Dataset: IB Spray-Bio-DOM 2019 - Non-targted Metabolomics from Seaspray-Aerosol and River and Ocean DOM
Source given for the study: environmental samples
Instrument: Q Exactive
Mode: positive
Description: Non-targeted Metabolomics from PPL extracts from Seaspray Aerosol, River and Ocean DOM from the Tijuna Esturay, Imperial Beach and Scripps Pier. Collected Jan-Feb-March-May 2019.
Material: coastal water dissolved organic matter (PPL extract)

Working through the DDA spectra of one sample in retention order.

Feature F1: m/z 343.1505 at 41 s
# Tall
343.1499 [C15H23N2O7+ (precursor)]
# Short
164.9206	193.0973 [C10H13N2O2+]	219.0766	247.1077 [C13H15N2O3+ loss of C2H8O4]	251.1026 [C12H15N2O4+ loss of C3H8O3]	253.1185 [C12H17N2O4+ loss of C3H6O3]	255.0976 [C11H15N2O5+ loss of C4H8O2]	265.1190 [C13H17N2O4+ loss of C2H6O3]	275.1031 [C14H15N2O4+ loss of CH8O3]	282.1211 [C13H18N2O5+•]	283.1291 [C13H19N2O5+ loss of C2H4O2]	284.1369 [C13H20N2O5+•]	297.1081 [C13H17N2O6+ loss of C2H6O]	297.1444 [C14H21N2O5+ loss of CH2O2]	310.1161 [C14H18N2O6+•]	311.1246 [C14H19N2O6+ loss of CH4O]	328.1267 [C14H20N2O7+•]
Best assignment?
C15H23N2O7+; most likely C15H22N2O7 as [M+H]+. No structure assigned. Class: Carboxylic acids and derivatives. (p = 1.00)

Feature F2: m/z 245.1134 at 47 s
# Tall
245.1132 [C10H17N2O5+ (precursor)]
# Medium
186.0999
# Short
137.0709 [C7H9N2O+]	150.0786	151.0866 [C8H11N2O+ loss of C2H6O4]	163.0867	168.0893	170.0810	184.0842	197.0920 [C9H13N2O3+ loss of CH4O2]	199.1076 [C9H15N2O3+ loss of CH2O2]	209.0920 [C10H13N2O3+ loss of 2 H2O]	227.1026 [C10H15N2O4+ loss of H2O]	230.0898 [C9H14N2O5+•]
Which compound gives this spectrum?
Ion formula C10H17N2O5+; adduct and structure open. Class: Carboxylic acids and derivatives. (p = 1.00)

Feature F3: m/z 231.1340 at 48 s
# Tall
199.1078 [C9H15N2O3+ loss of CH4O]	231.1343 [C10H19N2O4+ (precursor)]
# Medium
187.1077 [C8H15N2O3+ loss of C2H4O]
# Short
145.1012	151.0867 [C8H11N2O+ loss of C2H8O3]	153.0659	157.1015	163.0863 [C9H11N2O+ loss of CH8O3]	170.0811	171.1163	181.0972	184.0844	185.0964	185.1323	201.0872	213.0921	213.1271
Which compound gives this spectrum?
C10H19N2O4+; most likely C10H18N2O4 as [M+H]+. No structure assigned. (p = 0.95).
Candidates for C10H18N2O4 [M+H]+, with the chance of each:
COC1=C(NCCO)CC(O)(CO)CC1=N (in silico) (21%)
none of these (79%)

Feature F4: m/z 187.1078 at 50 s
# Tall
187.1078 [C8H15N2O3+ (precursor)]
# Medium
172.0844
# Short
81.0700 [C6H9+]	95.0855 [C7H11+ loss of CH4N2O3]	109.0647 [C7H9O+ loss of CH6N2O2]	109.1012	118.9673	119.9755	123.0805	127.0389 [C6H7O3+ loss of C2H8N2]	127.0754 [C7H11O2+ loss of CH4N2O]	128.0191	136.0630	139.0868 [C7H11N2O+ loss of CH4O2]	146.0297	151.0866 [C8H11N2O+ loss of 2 H2O]	159.1161	169.0976 [C8H13N2O2+ loss of H2O]
Which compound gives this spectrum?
Ion formula C8H15N2O3+; adduct and structure open. Possibly formed in the source. (p = 0.99)

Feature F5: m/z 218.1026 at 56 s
# Tall
138.0551 [C7H8NO2+ loss of C2H8O3]
# Medium
126.0551 [C6H8NO2+ loss of C3H8O3]	168.0657 [C8H10NO3+ loss of CH6O2]
# Short
84.0446 [C4H6NO+]	85.0286 [C4H5O2+]	96.0445 [C5H6NO+]	97.0285 [C5H5O2+]	98.0602 [C5H8NO+]	99.0442	111.0441 [C6H7O2+]	114.0551 [C5H8NO2+]	140.0707 [C7H10NO2+ loss of C2H6O3]	144.0660 [C6H10NO3+ loss of C3H6O2]	158.0814 [C7H12NO3+ loss of C2H4O2]	174.0549	182.0810	200.0939	218.1000 [C9H16NO5+ (precursor)]
Annotation?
Ion formula C9H16NO5+; adduct and structure open. (p = 1.00)

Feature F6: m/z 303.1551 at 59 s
# Tall
245.1135 [C10H17N2O5+ loss of C3H6O]
# Medium
186.1001	303.1582 [C13H23N2O6+ (precursor)]
# Short
137.0707	152.0705	199.1085	209.0932	221.0932	230.0899 [C9H14N2O5+•]	239.1042	244.1179	244.1418	271.1286	285.1496
Identity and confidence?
C13H23N2O6+; most likely C13H22N2O6 as [M+H]+. No structure assigned. (p = 0.95).
Candidates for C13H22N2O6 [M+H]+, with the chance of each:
Palythinol, COC1=C(NCC(=O)O)CC(O)(CO)CC1=NC(C)CO (45%)
COC1=C(NCC(C)O)CC(O)(CO)CC1=NCC(=O)O (10%)
none of these (45%)

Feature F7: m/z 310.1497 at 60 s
# Tall
158.0813 [C7H12NO3+]	218.1025 [C9H16NO5+ loss of C3H8O3]
# Medium
103.0390 [C4H7O3+]	130.0863 [C6H12NO2+]	144.0656 [C6H10NO3+]	148.0968 [C6H14NO3+]
# Short
85.0287 [C4H5O2+]	87.0443 [C4H7O2+]	98.0600 [C5H8NO+]	111.0443	116.0707 [C5H10NO2+]	126.0548	129.0549	213.1232	292.0839	292.1232	292.1644	293.1143
Identity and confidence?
C12H24NO8+; most likely C12H23NO8 as [M+H]+. No structure assigned. (p = 0.90).
Candidates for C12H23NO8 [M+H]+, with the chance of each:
COC1OC(CC2(CO)NCC(O)C2O)C(O)C(O)C1O (7%)
COC1OC(CN2CC(O)C(O)C2CO)C(O)C(O)C1O (5%)
none of these (88%)

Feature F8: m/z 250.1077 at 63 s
# Tall
250.1079 [C13H16NO4+ (precursor)]
# Short
84.0445 [C4H6NO+]	98.0603 [C5H8NO+]	124.0757 [C7H10NO+]	126.0551 [C6H8NO2+]	138.0551 [C7H8NO2+]	140.0708 [C7H10NO2+]	168.0656 [C8H10NO3+ loss of C5H6O]	182.0815 [C9H12NO3+ loss of C4H4O]	186.0918 [C12H12NO+ loss of CH2O2 + H2O]	188.1067 [C12H14NO+ loss of CH2O3]	190.0855 [C11H12NO2+ loss of C2H4O2]	200.0920 [C9H14NO4+ loss of C4H2]	204.1018 [C12H14NO2+ loss of CH2O2]	206.1169 [C12H16NO2+ loss of CO2]	218.1026	232.0970 [C13H14NO3+ loss of H2O]	232.1355
Best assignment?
Ion formula C13H16NO4+; adduct and structure open. (p = 0.99)

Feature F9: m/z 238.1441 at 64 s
# Tall
238.1442 [C13H20NO3+ (precursor)]
# Medium
178.0862 [C10H12NO2+ loss of C3H8O]
# Short
97.0285 [C5H5O2+]	108.0808 [C7H10N+]	111.0440 [C6H7O2+]	124.0758 [C7H10NO+]	146.0601	147.0474	147.0636	161.0263	166.1222 [C10H16NO+ loss of C3H4O2]	192.0645	192.1006	193.0522	194.1161	220.0616	220.0968	220.1326 [C13H18NO2+ loss of H2O]
What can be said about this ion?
Ion formula C13H20NO3+; adduct and structure open. (p = 0.90)

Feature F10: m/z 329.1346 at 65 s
# Tall
329.1351 [C14H21N2O7+ (precursor)]
# Short
197.0927 [C9H13N2O3+]	225.1235 [C11H17N2O3+]	237.0889	239.1030 [C11H15N2O4+ loss of C3H6O3]	241.0822 [C10H13N2O5+ loss of C4H8O2]	265.1193 [C13H17N2O4+ loss of CH2O2 + H2O]	268.1058 [C12H16N2O5+•]	269.1135 [C12H17N2O5+ loss of C2H4O2]	270.1205 [C12H18N2O5+•]	283.0926 [C12H15N2O6+ loss of C2H6O]	283.1292 [C13H19N2O5+ loss of CH2O2]	293.1111	296.1001 [C13H16N2O6+•]	311.0876	311.1261	312.1088 [C14H18NO7+ loss of NH3]	314.1117 [C13H18N2O7+•]
Identity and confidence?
C14H21N2O7+; most likely C14H20N2O7 as [M+H]+. No structure assigned. Class: Carboxylic acids and derivatives. (p = 0.97).
Candidates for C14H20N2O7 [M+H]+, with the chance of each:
CC=C(NC1=C(OC)C(=NCC(=O)O)CC(O)(CO)C1)C(=O)O (35%)
COC1=C(NCC(=O)O)CC(=CO)C=C1NC(C(=O)O)C(C)O (7%)
none of these (58%)

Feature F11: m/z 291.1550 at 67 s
# Tall
169.0974 [C8H13N2O2+]	179.0818 [C9H11N2O2+]	193.0975 [C10H13N2O2+ loss of C2H10O4]
# Medium
88.0758 [C4H10NO+]	137.0710 [C7H9N2O+]	181.0975 [C9H13N2O2+]	211.1080 [C10H15N2O3+ loss of C2H8O3]	249.1450 [C10H21N2O5+ loss of C2H2O]
# Short
151.0867 [C8H11N2O+]	213.1253	231.1346 [C10H19N2O4+ loss of C2H4O2]	246.0545	249.1838	259.1299 [C11H19N2O5+ loss of CH4O]	273.0508	273.0860	273.1173	273.1486
Identity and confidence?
C12H23N2O6+; most likely C12H22N2O6 as [M+H]+. No structure assigned. (p = 0.95)

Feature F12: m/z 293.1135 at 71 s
# Tall
293.1146 [C14H17N2O5+ (precursor)]
# Medium
249.1237 [C13H17N2O3+ loss of CO2]
# Short
85.0286 [C4H5O2+]	95.0493 [C6H7O+]	111.0442 [C6H7O2+]	173.0960 [C12H13O+]	176.1070 [C11H14NO+]	203.1184 [C12H15N2O+ loss of C2H2O4]	231.1136 [C13H15N2O2+ loss of CH2O3]	245.1137	247.1115	247.1469	257.0918 [C14H13N2O3+ loss of 2 H2O]	265.1185 [C13H17N2O4+ loss of CO]	275.0662	275.1030 [C14H15N2O4+ loss of H2O]	275.1369	276.0882
What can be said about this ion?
Ion formula C14H17N2O5+; adduct and structure open. (p = 0.99)

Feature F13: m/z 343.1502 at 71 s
# Tall
343.1504 [C15H23N2O7+ (precursor)]
# Short
138.0550 [C7H8NO2+]	193.0973 [C10H13N2O2+]	209.0923 [C10H13N2O3+]	219.0768	247.1078 [C13H15N2O3+ loss of C2H8O4]	251.1030 [C12H15N2O4+ loss of C3H8O3]	253.1185 [C12H17N2O4+ loss of C3H6O3]	255.0977 [C11H15N2O5+ loss of C4H8O2]	275.1030 [C14H15N2O4+ loss of CH8O3]	282.1212 [C13H18N2O5+•]	283.1290 [C13H19N2O5+ loss of C2H4O2]	284.1368 [C13H20N2O5+•]	297.1084 [C13H17N2O6+ loss of C2H6O]	297.1447 [C14H21N2O5+ loss of CH2O2]	310.1161 [C14H18N2O6+•]	311.1238 [C14H19N2O6+ loss of CH4O]	328.1267 [C14H20N2O7+•]
What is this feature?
C15H23N2O7+; most likely C15H22N2O7 as [M+H]+. No structure assigned. Class: Carboxylic acids and derivatives. (p = 1.00)

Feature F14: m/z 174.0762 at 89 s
# Tall
128.0707 [C6H10NO2+ loss of CH2O2]	132.0656 [C5H10NO3+ loss of C2H2O]
# Medium
96.0444 [C5H6NO+ loss of C2H6O3]	100.0394 [C4H6NO2+ loss of C3H6O2]	114.0550 [C5H8NO2+ loss of C2H4O2]	142.0500 [C6H8NO3+ loss of CH4O]	156.0655 [C7H10NO3+ loss of H2O]	174.0763 [C7H12NO4+ (precursor)]
# Short
82.0290	86.0602 [C4H8NO+ loss of C3H4O3]	88.0758 [C4H10NO+ loss of C3H2O3]	98.0600	118.0498
Which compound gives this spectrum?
C7H12NO4+; most likely C7H11NO4 as [M+H]+. No structure assigned. (p = 1.00)

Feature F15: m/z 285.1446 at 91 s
# Tall
285.1447 [C13H21N2O5+ (precursor)]
# Medium
197.0921 [C9H13N2O3+ loss of C4H8O2]	241.0820 [C10H13N2O5+ loss of C3H8]	270.1212 [C12H18N2O5+•]
# Short
138.0550 [C7H8NO2+]	195.1130 [C10H15N2O2+ loss of C3H6O3]	211.1086	224.1159	225.1248	226.1314 [C11H18N2O3+•]	239.1030 [C11H15N2O4+ loss of C2H6O]	239.1385	245.1133	267.0973	267.1344 [C13H19N2O4+ loss of H2O]
What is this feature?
Palythene, C13H20N2O5, [M+H]+, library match (level 2). SMILES CC=CNC1=C(OC)C(=NCC(=O)O)CC(O)(CO)C1 Could also be CCC=NC1=C(OC)C(=NCC(=O)O)CC(O)(CO)C1.

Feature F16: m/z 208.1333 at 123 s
# Tall
91.0543 [C7H7+]	208.1332 [C12H18NO2+ (precursor)]
# Medium
84.9598
# Short
102.9703	103.0542	107.0492	116.0707 [C5H10NO2+ loss of C7H8]	120.9809	125.9862	131.0493 [C9H7O+ loss of C3H11NO]	143.9970	149.0598 [C9H9O2+ loss of C3H9N]	162.0912 [C10H12NO+ loss of C2H6O]	164.0706	180.0651	190.0491	190.0857	190.1220 [C12H16NO+ loss of H2O]
Annotation?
Ion formula C12H18NO2+; adduct and structure open. (p = 0.99)

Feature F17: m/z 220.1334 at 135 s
# Tall
220.1333 [C13H18NO2+ (precursor)]
# Short
88.0757 [C4H10NO+]	91.0545 [C7H7+]	110.0602 [C6H8NO+]	118.0862 [C5H12NO2+]	137.0960 [C9H13O+ loss of C4H5NO]	146.0959 [C10H12N+ loss of C3H6O2]	160.0748 [C10H10NO+ loss of C3H8O]	160.1123 [C11H14N+ loss of C2H4O2]	162.0910 [C10H12NO+ loss of C3H6O]	174.0903	174.1273 [C12H16N+ loss of CH2O2]	176.1069 [C11H14NO+ loss of C2H4O]	182.1177 [C10H16NO2+ loss of C3H2]	188.1073 [C12H14NO+ loss of CH4O]	192.1006	202.0851	202.1224 [C13H16NO+ loss of H2O]
Identity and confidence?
Ion formula C13H18NO2+; adduct and structure open. (p = 0.99)

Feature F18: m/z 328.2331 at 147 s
# Tall
89.0599 [C4H9O2+]	133.0861 [C6H13O3+]	283.1755 [C12H27O7+ loss of C2H7N]
# Medium
177.1127 [C8H17O4+]	264.0865	292.0826	310.0927	310.1314
# Short
84.0810	220.0970	236.0915	246.1118	264.1210	268.1278	282.0988	292.1191	293.1040	311.1174
Which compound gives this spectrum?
C14H34NO7+; most likely C14H30O7 as [M+NH4]+. No structure assigned. Class: Organooxygen compounds. (p = 0.95)

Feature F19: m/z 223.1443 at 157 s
# Tall
223.1443 [C12H19N2O2+ (precursor)]
# Medium
205.1336 [C12H17N2O+ loss of H2O]
# Short
93.0700 [C7H9+]	103.0391	107.0856 [C8H11+]	120.0809 [C8H10N+]	135.0803 [C9H11O+ loss of C3H8N2O]	135.0915 [C8H11N2+ loss of C4H8O2]	147.0914 [C9H11N2+ loss of C3H8O2]	149.0600 [C9H9O2+ loss of C3H10N2]	150.1152 [C9H14N2+•]	163.0751 [C10H11O2+ loss of C2H8N2]	163.1114 [C11H15O+ loss of CH4N2O]	166.0865 [C9H12NO2+ loss of C3H7N]	177.1101	205.0131	205.0609	205.1041
Annotation?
Ion formula C12H19N2O2+; adduct and structure open. (p = 0.91)

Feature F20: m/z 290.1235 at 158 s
# Tall
138.0551 [C7H8NO2+]
# Medium
126.0551 [C6H8NO2+]	144.0657 [C6H10NO3+]	168.0657 [C8H10NO3+]
# Short
84.0445 [C4H6NO+]	96.0445 [C5H6NO+]	97.0286	98.0602 [C5H8NO+]	99.0442	109.0287	127.0390	186.0762 [C8H12NO4+]	232.0867	246.1123	255.0865	272.1318	272.1656
Annotation?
Ion formula C12H20NO7+; adduct and structure open. Class: Organooxygen compounds. (p = 1.00)

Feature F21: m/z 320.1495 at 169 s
# Tall
230.1542 [C15H20NO+ loss of C2H2O4]	320.1499 [C17H22NO5+ (precursor)]
# Medium
258.1492 [C16H20NO2+ loss of CH2O3]
# Short
96.0808 [C6H10N+]	202.1227 [C13H16NO+]	202.1589 [C14H20N+]	230.1173	239.0917	240.1382 [C16H18NO+ loss of CH4O4]	246.1488 [C15H20NO2+ loss of C2H2O3]	248.1283	256.1338 [C16H18NO2+ loss of CH2O2 + H2O]	274.1088	276.1596 [C16H22NO3+ loss of CO2]	285.0961	302.1070	302.1411	302.1764
What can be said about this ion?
C17H22NO5+; most likely C17H21NO5 as [M+H]+. No structure assigned. (p = 0.88)

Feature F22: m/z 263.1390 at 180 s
# Tall
263.1399 [C14H19N2O3+ (precursor)]
# Medium
213.1019 [C13H13N2O+ loss of CH6O2]	245.0559	245.1287 [C14H17N2O2+ loss of H2O]
# Short
83.0494 [C5H7O+]	97.0649 [C6H9O+]	107.0857 [C8H11+]	144.0809 [C10H10N+]	145.1009 [C11H13+]	149.0966 [C10H13O+]	158.0966 [C11H12N+]	167.1069 [C10H15O2+ loss of C4H4N2O]	174.0913 [C11H12NO+ loss of C3H7NO2]	185.1073 [C12H13N2+ loss of C2H6O3]	216.1027 [C13H14NO2+ loss of CH5NO]	231.0794	231.1132 [C13H15N2O2+ loss of CH4O]	245.0913
Annotation?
Ion formula C14H19N2O3+; adduct and structure open. (p = 0.99)

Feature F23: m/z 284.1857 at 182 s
# Tall
284.1868 [C15H26NO4+ (precursor)]
# Medium
266.1762 [C15H24NO3+ loss of H2O]
# Short
89.0598	96.0808 [C6H10N+]	98.0965 [C6H12N+]	107.0857 [C8H11+]	114.0915 [C6H12NO+]	116.1070 [C6H14NO+]	192.1005	194.1173 [C11H16NO2+ loss of C4H10O2]	220.0965	224.0911	238.1074	248.0916	248.1646 [C15H22NO2+ loss of 2 H2O]	266.0672	266.1033	266.1403
Annotation?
Ion formula C15H26NO4+; adduct and structure open. (p = 0.90)

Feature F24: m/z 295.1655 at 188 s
# Tall
120.0809 [C8H10N+]	166.0864 [C9H12NO2+]	295.1662 [C15H23N2O4+ (precursor)]
# Medium
84.0446 [C4H6NO+]
# Short
103.0542	130.0500 [C5H8NO3+]	131.0493 [C9H7O+]	149.0600 [C9H9O2+]	161.1076 [C10H13N2+]	186.0914 [C12H12NO+]	221.0953	232.0971 [C13H14NO3+ loss of C2H9NO]	249.1599 [C14H21N2O2+ loss of CH2O2]	250.1439 [C14H20NO3+ loss of CH3NO]	277.1178	277.1539 [C15H21N2O3+ loss of H2O]	278.1026	278.1386
Best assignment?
Ion formula C15H23N2O4+; adduct and structure open. Class: Carboxylic acids and derivatives. (p = 0.99)

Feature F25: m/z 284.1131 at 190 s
# Tall
266.1025 [C13H16NO5+ loss of H2O]
# Medium
192.1018 [C11H14NO2+ loss of C2H4O4]	238.1075 [C12H16NO4+ loss of CH2O2]	284.1131 [C13H18NO6+ (precursor)]
# Short
89.0598 [C4H9O2+]	103.0391 [C4H7O3+]	107.0856 [C8H11+]	133.0649 [C9H9O+]	151.0756 [C9H11O2+]	194.1175 [C11H16NO2+ loss of C2H2O4]	206.0804 [C11H12NO3+ loss of C2H6O3]	220.0969 [C12H14NO3+ loss of CH2O2 + H2O]	224.0904	248.0915 [C13H14NO4+ loss of 2 H2O]	248.1268	266.0673	266.1397	266.1762
Which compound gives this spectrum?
C13H18NO6+; most likely C13H17NO6 as [M+H]+. No structure assigned. (p = 0.94)

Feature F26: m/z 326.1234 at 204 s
# Tall
308.1137 [C15H18NO6+ loss of H2O]	308.1499	326.1244 [C15H20NO7+ (precursor)]
# Medium
85.0650 [C5H9O+]	140.0706 [C7H10NO2+]	141.0744	220.0969 [C12H14NO3+]	234.1123 [C13H16NO3+ loss of C2H4O4]	248.0913 [C13H14NO4+ loss of C2H6O3]	262.1087	266.1016 [C13H16NO5+ loss of C2H4O2]	280.1191 [C14H18NO5+ loss of CH2O2]	280.1551	290.1036	290.1394	308.0768	308.1866	309.1411
What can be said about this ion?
Ion formula C15H20NO7+; adduct and structure open. (p = 1.00)

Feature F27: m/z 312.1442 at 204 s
# Tall
266.1388 [C14H20NO4+ loss of CH2O2]	312.1442 [C15H22NO6+ (precursor)]
# Medium
95.0855 [C7H11+]	161.0961 [C11H13O+]	193.1223 [C12H17O2+]	220.1332 [C13H18NO2+ loss of C2H4O4]	248.1282 [C14H18NO3+ loss of CH2O2 + H2O]
# Short
80.0496 [C5H6N+]	88.0393 [C3H6NO2+]	119.0855 [C9H11+]	126.0550 [C6H8NO2+]	133.1011 [C10H13+]	152.0706 [C8H10NO2+]	175.1118 [C12H15O+]	191.1066 [C12H15O2+]	202.1225 [C13H16NO+]	203.1066 [C13H15O2+]	294.1339 [C15H20NO5+ loss of H2O]
Which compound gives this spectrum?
Neutral formula C15H21NO6 ([M+H]+); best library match 3-Pyrrolidineacetic acid, 2-carboxy-4-[(1Z,3E,5R)-5-carboxy-1-methyl-1,3-hexadien-1-yl]-, (2S,3S,4S)-, SMILES CC(=CC=CC(C)C(=O)O)C1CNC(C(=O)O)C1CC(=O)O.

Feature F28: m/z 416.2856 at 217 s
# Tall
89.0598 [C4H9O2+]	133.0860 [C6H13O3+]	371.2280 [C16H35O9+ loss of C2H7N]
# Medium
177.1123 [C8H17O4+]	381.1170
# Short
283.1748 [C12H27O7+]	289.1069	317.1017	317.1383	335.1122	345.1008	345.1324	353.1227	363.1067	363.1446	381.1558	399.1219	416.2870 [C18H42NO9+ (precursor)]
Annotation?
C18H42NO9+; most likely C18H38O9 as [M+NH4]+. No structure assigned. Class: Organooxygen compounds. (p = 0.95)

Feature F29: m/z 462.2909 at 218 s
# Tall
89.0598 [C4H9O2+]	133.0860 [C6H13O3+]
# Medium
101.0599 [C5H9O2+]	145.0861 [C7H13O3+]	177.1124 [C8H17O4+]	445.2639 [C19H41O11+ loss of NH3]
# Short
83.0493 [C5H7O+]	87.0442 [C4H7O2+]	95.0491 [C6H7O+]	99.0441 [C5H7O2+]	152.1434 [C10H18N+]	189.1122 [C9H17O4+]	363.1039	381.1130	409.1021	409.1578	427.1238	444.1801
Identity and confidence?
C19H44NO11+; most likely C19H40O11 as [M+NH4]+. No structure assigned. (p = 0.97)
